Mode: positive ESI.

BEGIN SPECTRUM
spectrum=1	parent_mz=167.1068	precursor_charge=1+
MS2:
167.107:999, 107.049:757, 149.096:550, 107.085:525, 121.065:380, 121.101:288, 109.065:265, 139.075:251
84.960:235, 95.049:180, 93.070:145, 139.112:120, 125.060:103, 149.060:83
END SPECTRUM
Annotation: Composition C10H15O2+; not identified further. Estimated probability 1.00. tR 4.2 min.
Peaks:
- 93.070: C7H9+ loss of C3H6O2
- 95.049: C6H7O+ loss of C4H8O
- 107.049: C7H7O+ loss of C3H8O
- 107.085: C8H11+ loss of C2H4O2
- 109.065: C7H9O+ loss of C3H6O
- 121.065: C8H9O+ loss of C2H6O
- 121.101: C9H13+ loss of CH2O2
- 125.060: C7H9O2+ loss of C3H6
- 139.075: C8H11O2+ loss of C2H4
- 139.112: C9H15O+ loss of CO
- 149.096: C10H13O+ loss of H2O
- 167.107: precursor

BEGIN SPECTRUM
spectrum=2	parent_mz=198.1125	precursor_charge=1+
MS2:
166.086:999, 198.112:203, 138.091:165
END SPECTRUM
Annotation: Composition C10H16NO3+; not identified further. Estimated probability 1.00. tR 4.2 min.
Peaks:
- 138.091: C8H12NO+ loss of C2H4O2
- 166.086: C9H12NO2+ loss of CH4O
- 198.112: precursor

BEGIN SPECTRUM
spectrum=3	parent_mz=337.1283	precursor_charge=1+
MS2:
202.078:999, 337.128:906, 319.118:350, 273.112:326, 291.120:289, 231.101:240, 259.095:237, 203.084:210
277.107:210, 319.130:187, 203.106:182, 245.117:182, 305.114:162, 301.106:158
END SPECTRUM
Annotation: Composition C17H21O7+; not identified further. Estimated probability 0.99. tR 4.1 min.
Peaks:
- 203.106: C13H15O2+
- 231.101: C14H15O3+
- 245.117: C15H17O3+ loss of C2H4O4
- 273.112: C16H17O4+ loss of CH2O2 + H2O
- 277.107: C15H17O5+ loss of C2H4O2
- 319.118: C17H19O6+ loss of H2O
- 337.128: precursor

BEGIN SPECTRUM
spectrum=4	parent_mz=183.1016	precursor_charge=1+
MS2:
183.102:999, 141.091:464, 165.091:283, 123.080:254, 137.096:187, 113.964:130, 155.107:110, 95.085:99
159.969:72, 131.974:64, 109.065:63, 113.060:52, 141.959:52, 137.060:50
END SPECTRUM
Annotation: Composition C10H15O3+; not identified further. Estimated probability 1.00. tR 4.0 min.
Peaks:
- 95.085: C7H11+ loss of C3H4O3
- 109.065: C7H9O+ loss of C3H6O2
- 113.060: C6H9O2+ loss of C4H6O
- 137.060: C8H9O2+ loss of C2H6O
- 137.096: C9H13O+ loss of CH2O2
- 141.091: C8H13O2+ loss of C2H2O
- 155.107: C9H15O2+ loss of CO
- 165.091: C10H13O2+ loss of H2O
- 183.102: precursor

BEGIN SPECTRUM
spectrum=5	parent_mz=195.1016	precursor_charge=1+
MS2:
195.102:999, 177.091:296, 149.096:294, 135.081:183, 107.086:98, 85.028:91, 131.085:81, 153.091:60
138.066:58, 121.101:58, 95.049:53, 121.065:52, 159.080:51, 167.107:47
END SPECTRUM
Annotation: Composition C11H15O3+; not identified further. Estimated probability 1.00. tR 4.2 min.
Peaks:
- 85.028: C4H5O2+
- 95.049: C6H7O+
- 107.086: C8H11+ loss of C3H4O3
- 121.065: C8H9O+ loss of C3H6O2
- 121.101: C9H13+ loss of C2H2O3
- 131.085: C10H11+ loss of CH2O2 + H2O
- 135.081: C9H11O+ loss of C2H4O2
- 149.096: C10H13O+ loss of CH2O2
- 153.091: C9H13O2+ loss of C2H2O
- 159.080: C11H11O+ loss of 2 H2O
- 167.107: C10H15O2+ loss of CO
- 177.091: C11H13O2+ loss of H2O
- 195.102: precursor

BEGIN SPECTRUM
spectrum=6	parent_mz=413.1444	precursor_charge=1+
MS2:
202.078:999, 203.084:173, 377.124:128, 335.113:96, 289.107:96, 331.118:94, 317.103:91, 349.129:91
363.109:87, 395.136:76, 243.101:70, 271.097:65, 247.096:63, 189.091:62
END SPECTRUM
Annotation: Ion C19H25O10+, likely [M+H]+ of C19H24O10; structure open. Estimated probability 0.75. tR 3.9 min.
Peaks:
- 189.091: C12H13O2+
- 243.101: C15H15O3+
- 247.096: C14H15O4+
- 271.097: C16H15O4+
- 289.107: C16H17O5+
- 317.103: C17H17O6+ loss of C2H8O4
- 331.118: C18H19O6+ loss of CH6O4
- 335.113: C17H19O7+ loss of C2H6O3
- 349.129: C18H21O7+ loss of CH2O2 + H2O
- 377.124: C19H21O8+ loss of 2 H2O

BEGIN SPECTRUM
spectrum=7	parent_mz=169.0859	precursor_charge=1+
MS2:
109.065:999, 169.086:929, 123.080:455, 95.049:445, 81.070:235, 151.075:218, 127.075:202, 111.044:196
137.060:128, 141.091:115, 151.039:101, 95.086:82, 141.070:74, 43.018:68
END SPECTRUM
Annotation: Composition C9H13O3+; not identified further. Estimated probability 1.00. tR 3.8 min.
Peaks:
- 43.018: C2H3O+
- 81.070: C6H9+ loss of C3H4O3
- 95.049: C6H7O+ loss of C3H6O2
- 95.086: C7H11+ loss of C2H2O3
- 109.065: C7H9O+ loss of C2H4O2
- 111.044: C6H7O2+ loss of C3H6O
- 127.075: C7H11O2+ loss of C2H2O
- 137.060: C8H9O2+ loss of CH4O
- 141.091: C8H13O2+ loss of CO
- 151.075: C9H11O2+ loss of H2O
- 169.086: precursor
Possible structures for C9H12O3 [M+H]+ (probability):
- 3-methyl-2-(3-oxobutyl)-2H-furan-5-one, CC(=O)CCC1OC(=O)C=C1C 0.09
- Epoxyoxophorone, CC1(C)CC(=O)C2OC2(C)C1=O 0.04
- 2-(3-oxobutyl)cyclopentane-1,3-dione, CC(=O)CCC1C(=O)CCC1=O 0.03
- CC(=O)CCC1=C(C)COC1=O (in silico) 0.03
- something else 0.81

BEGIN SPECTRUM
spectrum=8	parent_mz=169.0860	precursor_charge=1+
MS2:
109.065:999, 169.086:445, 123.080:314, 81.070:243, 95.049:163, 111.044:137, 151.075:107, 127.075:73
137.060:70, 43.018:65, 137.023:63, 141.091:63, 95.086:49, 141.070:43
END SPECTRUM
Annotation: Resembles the [M+H-H2O]+ spectrum of Vanylglycol (COc1cc(C(O)CO)ccc1O, m/z 167.0703); the precursor differs by +H2. 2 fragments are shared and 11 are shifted. That gives C9H13O3+. The link is tentative. tR 3.9 min.
Peaks:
- 81.070: C6H9+ loss of C3H4O3
- 95.049: C6H7O+ loss of C3H6O2
- 95.086: C7H11+ loss of C2H2O3
- 109.065: C7H9O+ loss of C2H4O2
- 111.044: C6H7O2+ loss of C3H6O
- 127.075: C7H11O2+ loss of C2H2O
- 137.060: C8H9O2+ loss of CH4O
- 141.091: C8H13O2+ loss of CO
- 151.075: C9H11O2+ loss of H2O
- 169.086: precursor

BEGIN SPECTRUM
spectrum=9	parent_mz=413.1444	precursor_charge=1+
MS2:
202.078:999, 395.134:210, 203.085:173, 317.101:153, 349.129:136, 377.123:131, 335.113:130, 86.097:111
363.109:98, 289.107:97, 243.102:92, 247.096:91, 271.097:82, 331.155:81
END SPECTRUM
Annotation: Best formula C19H24O10 as [M+H]+; not identified further. tR 4.0 min.
Peaks:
- 243.102: C15H15O3+
- 247.096: C14H15O4+
- 271.097: C16H15O4+
- 289.107: C16H17O5+
- 317.101: C17H17O6+ loss of C2H8O4
- 335.113: C17H19O7+ loss of C2H6O3
- 349.129: C18H21O7+ loss of CH2O2 + H2O
- 377.123: C19H21O8+ loss of 2 H2O
- 395.134: C19H23O9+ loss of H2O

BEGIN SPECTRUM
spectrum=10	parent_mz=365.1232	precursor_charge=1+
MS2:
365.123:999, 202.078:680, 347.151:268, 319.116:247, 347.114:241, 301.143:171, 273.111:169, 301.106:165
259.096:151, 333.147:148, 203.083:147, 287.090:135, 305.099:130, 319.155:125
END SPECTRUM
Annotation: Composition C18H21O8+; not identified further. Estimated probability 0.99. tR 4.2 min.
Peaks:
- 259.096: C15H15O4+
- 301.106: C17H17O5+ loss of CH2O2 + H2O
- 365.123: precursor

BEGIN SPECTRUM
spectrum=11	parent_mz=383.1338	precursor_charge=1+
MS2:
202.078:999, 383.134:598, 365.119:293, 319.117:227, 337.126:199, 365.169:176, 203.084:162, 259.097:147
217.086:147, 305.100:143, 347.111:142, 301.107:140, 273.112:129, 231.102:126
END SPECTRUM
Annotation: Ion C18H23O9+, likely [M+H]+ of C18H22O9; structure open. Estimated probability 0.91. tR 4.0 min.
Peaks:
- 217.086: C13H13O3+
- 231.102: C14H15O3+
- 259.097: C15H15O4+
- 273.112: C16H17O4+
- 301.107: C17H17O5+ loss of CH6O4
- 319.117: C17H19O6+ loss of CH2O2 + H2O
- 383.134: precursor

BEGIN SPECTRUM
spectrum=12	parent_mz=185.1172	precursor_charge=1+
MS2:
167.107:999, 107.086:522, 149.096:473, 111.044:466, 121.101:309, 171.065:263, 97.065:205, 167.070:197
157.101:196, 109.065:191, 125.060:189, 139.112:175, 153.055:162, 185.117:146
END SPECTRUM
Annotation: Ion C10H17O3+, likely [M+H]+ of C10H16O3; structure open. Estimated probability 0.91. tR 4.3 min.
Peaks:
- 97.065: C6H9O+ loss of C4H8O2
- 107.086: C8H11+ loss of C2H6O3
- 109.065: C7H9O+ loss of C3H8O2
- 111.044: C6H7O2+ loss of C4H10O
- 121.101: C9H13+ loss of CH2O2 + H2O
- 125.060: C7H9O2+ loss of C3H8O
- 139.112: C9H15O+ loss of CH2O2
- 149.096: C10H13O+ loss of 2 H2O
- 167.107: C10H15O2+ loss of H2O
- 185.117: precursor

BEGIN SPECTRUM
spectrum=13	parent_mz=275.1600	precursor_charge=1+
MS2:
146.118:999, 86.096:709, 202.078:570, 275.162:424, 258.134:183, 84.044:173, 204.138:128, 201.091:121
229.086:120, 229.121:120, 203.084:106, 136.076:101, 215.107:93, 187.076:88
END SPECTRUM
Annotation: Ion C12H23N2O5+, likely [M+H]+ of C12H22N2O5; structure open. Estimated probability 0.94. tR 3.6 min.
Peaks:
- 84.044: C4H6NO+
- 86.096: C5H12N+
- 136.076: C8H10NO+
- 146.118: C7H16NO2+
- 258.134: C12H20NO5+ loss of NH3
- 275.162: precursor

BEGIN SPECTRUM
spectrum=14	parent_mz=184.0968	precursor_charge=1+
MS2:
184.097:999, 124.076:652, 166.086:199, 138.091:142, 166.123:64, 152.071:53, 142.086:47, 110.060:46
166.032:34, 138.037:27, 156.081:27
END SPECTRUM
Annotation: Composition C9H14NO3+; not identified further. Estimated probability 1.00. tR 3.8 min.
Peaks:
- 110.060: C6H8NO+ loss of C3H6O2
- 124.076: C7H10NO+ loss of C2H4O2
- 138.091: C8H12NO+ loss of CH2O2
- 142.086: C7H12NO2+ loss of C2H2O
- 152.071: C8H10NO2+ loss of CH4O
- 166.086: C9H12NO2+ loss of H2O
- 184.097: precursor

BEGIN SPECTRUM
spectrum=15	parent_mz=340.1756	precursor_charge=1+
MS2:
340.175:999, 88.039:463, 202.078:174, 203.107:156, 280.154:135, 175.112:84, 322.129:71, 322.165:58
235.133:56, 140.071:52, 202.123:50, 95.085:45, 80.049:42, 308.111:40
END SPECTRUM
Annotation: Ion C17H26NO6+, likely [M+H]+ of C17H25NO6; structure open. Estimated probability 0.85. tR 3.9 min.
Peaks:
- 80.049: C5H6N+
- 88.039: C3H6NO2+
- 95.085: C7H11+
- 140.071: C7H10NO2+
- 175.112: C12H15O+
- 202.123: C13H16NO+
- 203.107: C13H15O2+
- 235.133: C14H19O3+
- 280.154: C15H22NO4+ loss of C2H4O2
- 322.165: C17H24NO5+ loss of H2O
- 340.175: precursor

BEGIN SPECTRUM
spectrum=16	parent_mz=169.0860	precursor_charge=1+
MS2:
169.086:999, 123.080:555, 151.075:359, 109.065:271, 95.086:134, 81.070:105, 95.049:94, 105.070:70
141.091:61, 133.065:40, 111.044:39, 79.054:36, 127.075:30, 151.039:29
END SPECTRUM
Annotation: Composition C9H13O3+; not identified further. Estimated probability 1.00. tR 3.7 min.
Peaks:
- 79.054: C6H7+ loss of C3H6O3
- 81.070: C6H9+ loss of C3H4O3
- 95.049: C6H7O+ loss of C3H6O2
- 95.086: C7H11+ loss of C2H2O3
- 105.070: C8H9+ loss of CH2O2 + H2O
- 109.065: C7H9O+ loss of C2H4O2
- 111.044: C6H7O2+ loss of C3H6O
- 127.075: C7H11O2+ loss of C2H2O
- 133.065: C9H9O+ loss of 2 H2O
- 141.091: C8H13O2+ loss of CO
- 151.075: C9H11O2+ loss of H2O
- 169.086: precursor

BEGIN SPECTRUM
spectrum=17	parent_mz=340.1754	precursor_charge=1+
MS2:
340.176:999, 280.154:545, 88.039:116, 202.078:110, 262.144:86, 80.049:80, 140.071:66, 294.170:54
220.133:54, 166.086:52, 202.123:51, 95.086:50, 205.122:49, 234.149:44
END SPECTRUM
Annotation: Ion C17H26NO6+, likely [M+H]+ of C17H25NO6; structure open. Estimated probability 0.87. tR 4.2 min.
Peaks:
- 80.049: C5H6N+
- 88.039: C3H6NO2+
- 95.086: C7H11+
- 140.071: C7H10NO2+
- 166.086: C9H12NO2+
- 202.123: C13H16NO+
- 205.122: C13H17O2+
- 220.133: C13H18NO2+
- 234.149: C14H20NO2+
- 262.144: C15H20NO3+ loss of C2H6O3
- 280.154: C15H22NO4+ loss of C2H4O2
- 294.170: C16H24NO4+ loss of CH2O2
- 340.176: precursor

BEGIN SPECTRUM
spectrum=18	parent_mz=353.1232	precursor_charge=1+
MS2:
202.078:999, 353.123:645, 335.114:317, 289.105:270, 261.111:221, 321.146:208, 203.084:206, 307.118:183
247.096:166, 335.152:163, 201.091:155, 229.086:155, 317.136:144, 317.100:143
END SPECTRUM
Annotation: Ion C17H21O8+, likely [M+H]+ of C17H20O8; structure open. Estimated probability 0.95. tR 3.9 min.
Peaks:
- 201.091: C13H13O2+
- 229.086: C14H13O3+
- 247.096: C14H15O4+
- 307.118: C16H19O6+ loss of CH2O2
- 353.123: precursor
Possible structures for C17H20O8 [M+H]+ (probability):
- Perenniporide d, CCc1c(OC)cc2c(c1O)C(=O)CC1(OC)OC(=O)C(O)CC21O 0.21
- something else 0.79

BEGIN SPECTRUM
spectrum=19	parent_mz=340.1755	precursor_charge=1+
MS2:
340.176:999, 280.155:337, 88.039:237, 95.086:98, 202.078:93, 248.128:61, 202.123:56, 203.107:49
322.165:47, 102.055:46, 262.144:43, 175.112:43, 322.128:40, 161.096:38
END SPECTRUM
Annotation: Ion C17H26NO6+, likely [M+H]+ of C17H25NO6; structure open. Estimated probability 0.77. tR 4.3 min.
Peaks:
- 88.039: C3H6NO2+
- 95.086: C7H11+
- 102.055: C4H8NO2+
- 161.096: C11H13O+
- 175.112: C12H15O+
- 202.123: C13H16NO+
- 203.107: C13H15O2+
- 248.128: C14H18NO3+ loss of C3H8O3
- 262.144: C15H20NO3+ loss of C2H6O3
- 280.155: C15H22NO4+ loss of C2H4O2
- 322.165: C17H24NO5+ loss of H2O
- 340.176: precursor

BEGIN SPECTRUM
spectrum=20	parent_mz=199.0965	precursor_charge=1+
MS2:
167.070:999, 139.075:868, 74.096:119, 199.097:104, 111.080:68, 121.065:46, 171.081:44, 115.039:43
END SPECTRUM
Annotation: Ion C10H15O4+, likely [M+H]+ of C10H14O4; structure open. Estimated probability 0.92. tR 4.2 min.
Peaks:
- 111.080: C7H11O+ loss of C3H4O3
- 115.039: C5H7O3+ loss of C5H8O
- 121.065: C8H9O+ loss of C2H6O3
- 139.075: C8H11O2+ loss of C2H4O2
- 167.070: C9H11O3+ loss of CH4O
- 199.097: precursor

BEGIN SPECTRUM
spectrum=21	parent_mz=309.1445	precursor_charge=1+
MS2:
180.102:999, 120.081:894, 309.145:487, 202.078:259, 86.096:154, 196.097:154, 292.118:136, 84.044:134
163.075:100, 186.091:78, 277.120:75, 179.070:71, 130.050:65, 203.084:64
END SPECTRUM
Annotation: Ion C15H21N2O5+, likely [M+H]+ of C15H20N2O5; structure open. Estimated probability 0.94. tR 3.9 min.
Peaks:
- 84.044: C4H6NO+
- 86.096: C5H12N+
- 120.081: C8H10N+
- 130.050: C5H8NO3+
- 163.075: C10H11O2+
- 179.070: C10H11O3+
- 180.102: C10H14NO2+
- 186.091: C12H12NO+
- 196.097: C10H14NO3+
- 292.118: C15H18NO5+ loss of NH3
- 309.145: precursor
Possible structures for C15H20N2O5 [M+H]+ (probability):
- COC(=O)C(Cc1ccccc1)NC(=O)CCC(N)C(=O)O (in silico) 0.23
- something else 0.77

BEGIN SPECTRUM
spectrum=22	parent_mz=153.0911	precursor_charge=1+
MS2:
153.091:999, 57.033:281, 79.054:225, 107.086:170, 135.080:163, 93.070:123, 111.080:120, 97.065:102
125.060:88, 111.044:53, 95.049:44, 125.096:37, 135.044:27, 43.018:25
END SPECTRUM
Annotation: Composition C9H13O2+; not identified further. Estimated probability 1.00. tR 3.9 min.
Peaks:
- 43.018: C2H3O+
- 57.033: C3H5O+ loss of C6H8O
- 79.054: C6H7+ loss of C3H6O2
- 93.070: C7H9+ loss of C2H4O2
- 95.049: C6H7O+ loss of C3H6O
- 97.065: C6H9O+ loss of C3H4O
- 107.086: C8H11+ loss of CH2O2
- 111.044: C6H7O2+ loss of C3H6
- 111.080: C7H11O+ loss of C2H2O
- 125.060: C7H9O2+ loss of C2H4
- 125.096: C8H13O+ loss of CO
- 135.080: C9H11O+ loss of H2O
- 153.091: precursor

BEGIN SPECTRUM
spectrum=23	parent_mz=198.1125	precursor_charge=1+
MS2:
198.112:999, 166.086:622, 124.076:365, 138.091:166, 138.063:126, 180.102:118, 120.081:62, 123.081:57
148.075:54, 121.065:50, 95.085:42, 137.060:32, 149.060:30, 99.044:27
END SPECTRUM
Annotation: Composition C10H16NO3+; not identified further. Estimated probability 1.00. tR 4.0 min.
Peaks:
- 95.085: C7H11+
- 99.044: C5H7O2+ loss of C5H9NO
- 120.081: C8H10N+ loss of C2H6O3
- 121.065: C8H9O+ loss of C2H7NO2
- 124.076: C7H10NO+ loss of C3H6O2
- 137.060: C8H9O2+ loss of C2H7NO
- 138.091: C8H12NO+ loss of C2H4O2
- 148.075: C9H10NO+ loss of CH6O2
- 149.060: C9H9O2+ loss of CH7NO
- 166.086: C9H12NO2+ loss of CH4O
- 180.102: C10H14NO2+ loss of H2O
- 198.112: precursor

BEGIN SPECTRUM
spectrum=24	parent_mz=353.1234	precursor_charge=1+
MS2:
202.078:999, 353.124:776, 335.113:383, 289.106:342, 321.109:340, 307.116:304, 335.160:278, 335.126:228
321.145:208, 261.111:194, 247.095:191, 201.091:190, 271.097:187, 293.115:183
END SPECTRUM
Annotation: Ion C17H21O8+, likely [M+H]+ of C17H20O8; structure open. Estimated probability 0.94. tR 3.6 min.
Peaks:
- 201.091: C13H13O2+
- 261.111: C15H17O4+ loss of C2H4O4
- 271.097: C16H15O4+ loss of CH6O4
- 335.113: C17H19O7+ loss of H2O
- 353.124: precursor
Possible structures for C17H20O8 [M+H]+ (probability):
- Perenniporide d, CCc1c(OC)cc2c(c1O)C(=O)CC1(OC)OC(=O)C(O)CC21O 0.21
- something else 0.79

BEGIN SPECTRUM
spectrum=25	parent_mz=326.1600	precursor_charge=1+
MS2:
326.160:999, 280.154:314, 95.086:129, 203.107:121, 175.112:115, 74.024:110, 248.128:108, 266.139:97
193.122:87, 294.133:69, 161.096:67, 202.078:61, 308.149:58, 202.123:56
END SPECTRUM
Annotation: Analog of 3-Pyrrolidineacetic acid, 2-carboxy-4-[(1Z,3E,5R)-5-carboxy-1-methyl-1,3-hexadien-1-yl]-, (2S,3S,4S)- (CC(=CC=CC(C)C(=O)O)C1CNC(C(=O)O)C1CC(=O)O); mass difference +14.0157, +CH2. 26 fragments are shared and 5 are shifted. So [M+H]+ of C16H23NO6. The link is tentative. tR 4.0 min.
Peaks:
- 95.086: C7H11+
- 161.096: C11H13O+
- 175.112: C12H15O+
- 193.122: C12H17O2+
- 202.123: C13H16NO+
- 203.107: C13H15O2+
- 248.128: C14H18NO3+ loss of C2H6O3
- 266.139: C14H20NO4+ loss of C2H4O2
- 280.154: C15H22NO4+ loss of CH2O2
- 294.133: C15H20NO5+ loss of CH4O
- 308.149: C16H22NO5+ loss of H2O
- 326.160: precursor

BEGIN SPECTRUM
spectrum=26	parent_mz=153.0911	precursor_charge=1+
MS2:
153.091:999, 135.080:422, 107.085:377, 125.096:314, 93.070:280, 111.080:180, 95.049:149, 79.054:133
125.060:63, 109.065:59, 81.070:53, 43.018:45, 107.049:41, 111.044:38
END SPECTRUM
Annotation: Composition C9H13O2+; not identified further. May be an in-source fragment. Estimated probability 1.00. tR 3.7 min.
Peaks:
- 43.018: C2H3O+
- 79.054: C6H7+ loss of C3H6O2
- 81.070: C6H9+ loss of C3H4O2
- 93.070: C7H9+ loss of C2H4O2
- 95.049: C6H7O+ loss of C3H6O
- 107.049: C7H7O+ loss of C2H6O
- 107.085: C8H11+ loss of CH2O2
- 109.065: C7H9O+ loss of C2H4O
- 111.044: C6H7O2+ loss of C3H6
- 111.080: C7H11O+ loss of C2H2O
- 125.060: C7H9O2+ loss of C2H4
- 125.096: C8H13O+ loss of CO
- 135.080: C9H11O+ loss of H2O
- 153.091: precursor

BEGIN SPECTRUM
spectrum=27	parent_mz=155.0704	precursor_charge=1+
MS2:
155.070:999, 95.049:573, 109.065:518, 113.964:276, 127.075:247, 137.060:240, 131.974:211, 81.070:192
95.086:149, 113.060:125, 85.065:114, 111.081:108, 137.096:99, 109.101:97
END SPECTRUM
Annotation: Composition C8H11O3+; not identified further. Estimated probability 0.99. tR 3.7 min.
Peaks:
- 81.070: C6H9+ loss of C2H2O3
- 85.065: C5H9O+ loss of C3H2O2
- 95.049: C6H7O+ loss of C2H4O2
- 109.065: C7H9O+ loss of CH2O2
- 111.081: C7H11O+ loss of CO2
- 113.060: C6H9O2+ loss of C2H2O
- 127.075: C7H11O2+ loss of CO
- 137.060: C8H9O2+ loss of H2O
- 155.070: precursor

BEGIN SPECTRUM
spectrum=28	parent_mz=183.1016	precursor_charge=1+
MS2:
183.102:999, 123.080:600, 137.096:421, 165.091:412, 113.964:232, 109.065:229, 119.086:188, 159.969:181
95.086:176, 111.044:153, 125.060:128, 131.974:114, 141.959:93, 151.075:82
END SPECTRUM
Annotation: Composition C10H15O3+; not identified further. Estimated probability 1.00. tR 4.2 min.
Peaks:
- 95.086: C7H11+ loss of C3H4O3
- 109.065: C7H9O+ loss of C3H6O2
- 111.044: C6H7O2+ loss of C4H8O
- 119.086: C9H11+ loss of CH2O2 + H2O
- 125.060: C7H9O2+ loss of C3H6O
- 137.096: C9H13O+ loss of CH2O2
- 151.075: C9H11O2+ loss of CH4O
- 165.091: C10H13O2+ loss of H2O
- 183.102: precursor

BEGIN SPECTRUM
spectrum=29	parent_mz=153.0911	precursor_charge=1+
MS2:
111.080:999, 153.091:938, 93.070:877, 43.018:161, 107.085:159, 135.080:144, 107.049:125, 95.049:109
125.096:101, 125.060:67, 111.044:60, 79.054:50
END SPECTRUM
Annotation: Composition C9H13O2+; not identified further. Estimated probability 1.00. tR 4.1 min.
Peaks:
- 43.018: C2H3O+
- 79.054: C6H7+ loss of C3H6O2
- 93.070: C7H9+ loss of C2H4O2
- 95.049: C6H7O+ loss of C3H6O
- 107.049: C7H7O+ loss of C2H6O
- 107.085: C8H11+ loss of CH2O2
- 111.044: C6H7O2+ loss of C3H6
- 111.080: C7H11O+ loss of C2H2O
- 125.060: C7H9O2+ loss of C2H4
- 125.096: C8H13O+ loss of CO
- 135.080: C9H11O+ loss of H2O
- 153.091: precursor

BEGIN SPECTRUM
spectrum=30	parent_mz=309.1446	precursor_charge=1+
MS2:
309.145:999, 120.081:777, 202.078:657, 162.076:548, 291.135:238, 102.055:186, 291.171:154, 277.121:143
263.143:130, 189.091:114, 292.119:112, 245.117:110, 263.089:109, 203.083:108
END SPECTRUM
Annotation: Ion C15H21N2O5+, likely [M+H]+ of C15H20N2O5; structure open. Estimated probability 0.95. tR 3.6 min.
Peaks:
- 102.055: C4H8NO2+
- 120.081: C8H10N+
- 162.076: C6H12NO4+
- 189.091: C12H13O2+
- 291.135: C15H19N2O4+ loss of H2O
- 292.119: C15H18NO5+ loss of NH3
- 309.145: precursor

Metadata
Listed for the study as a whole: Synechococcus, environmental samples
Mass spectrometer: Orbitrap Exploris 480
Material: marine DOM extract only
Method: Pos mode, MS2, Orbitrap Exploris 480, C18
Dataset: DOM Interlab Ring Trial LCMS - Lab 26
